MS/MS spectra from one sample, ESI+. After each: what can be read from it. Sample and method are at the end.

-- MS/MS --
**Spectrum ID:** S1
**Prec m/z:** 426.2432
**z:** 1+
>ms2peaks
[313.153,10] "C18H21N2O3+",
[261.159,17] "C15H21N2O2+",
[234.168,9],
[233.165,50] "C14H21N2O+",
[203.107,6] "C13H15O2+",
[166.085,8] "C9H12NO2+",
[165.091,11] "C10H13O2+",
[126.022,6],
[121.084,10],
[120.081,98] "C8H10N+",
[87.100,5],
[86.096,100] "C5H12N+",
[72.081,5] "C4H10N+",
[70.065,9] "C4H8N+"
ID: Ion C24H32N3O4+, likely [M+H]+ of C24H31N3O4; structure open. Likely class: Polypeptides. Observed at 182 s.
Chance of each structure for C24H31N3O4 [M+H]+: Ile-Phe-Phe, CCC(C)C(N)C(=O)NC(Cc1ccccc1)C(=O)NC(Cc1ccccc1)C(=O)O (0.44); Leu-Phe-Phe, CC(C)CC(N)C(=O)NC(Cc1ccccc1)C(=O)NC(Cc1ccccc1)C(=O)O (0.09); something else (0.47)

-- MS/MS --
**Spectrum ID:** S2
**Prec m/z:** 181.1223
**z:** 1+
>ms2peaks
[181.122,64] "C11H17O2+ (precursor)",
[164.070,17],
[163.112,43] "C11H15O+",
[159.969,17],
[145.101,25] "C11H13+",
[137.062,17],
[136.076,19],
[135.117,31] "C10H15+",
[135.081,17] "C9H11O+",
[131.974,29],
[121.101,42] "C9H13+",
[119.086,24] "C9H11+",
[113.964,65],
[111.080,100] "C7H11O+",
[107.086,27] "C8H11+",
[95.049,19] "C6H7O+",
[93.070,54] "C7H9+",
[83.049,64] "C5H7O+",
[81.070,26] "C6H9+",
[79.054,29] "C6H7+",
[67.055,34] "C5H7+",
[55.018,36] "C3H3O+"
ID: Composition C11H17O2+; not identified further. Observed at 184 s.

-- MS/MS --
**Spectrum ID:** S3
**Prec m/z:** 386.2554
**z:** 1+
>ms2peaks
[369.249,16],
[351.235,14],
[334.208,27],
[333.205,100] "C20H29O4+",
[315.195,34] "C20H27O3+",
[287.200,27] "C19H27O2+",
[269.189,37] "C19H25O+",
[251.184,17] "C12H27O5+",
[239.183,15],
[147.081,20] "C10H11O+",
[135.082,15],
[133.103,15],
[131.087,15],
[120.082,17],
[109.101,19] "C8H13+",
[107.086,21] "C8H11+",
[95.085,22] "C7H11+",
[93.070,20] "C7H9+",
[86.096,77],
[81.070,18] "C6H9+",
[72.081,27],
[70.065,33]
ID: Composition C20H36NO6+; not identified further. Observed at 186 s.

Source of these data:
Species: Mus musculus
Mass spectrometer: Q-Exactive
Preparation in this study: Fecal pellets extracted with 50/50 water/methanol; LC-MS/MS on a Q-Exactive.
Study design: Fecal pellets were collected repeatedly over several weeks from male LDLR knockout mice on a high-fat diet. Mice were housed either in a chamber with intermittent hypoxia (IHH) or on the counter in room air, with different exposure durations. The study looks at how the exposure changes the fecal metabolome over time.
This injection: latitude and longitude as deposited: 32.84 N, 117.26 W; medium: high-fat diet; extract: 50/50 water/methanol; material: feces; treatment: intermittent hypoxia (IHH); cage: 2; dose: 8 weeks; genotype: LDLR knockout; setting: In chamber; time: collection 14
Study: Mouse Fecal Metabolites
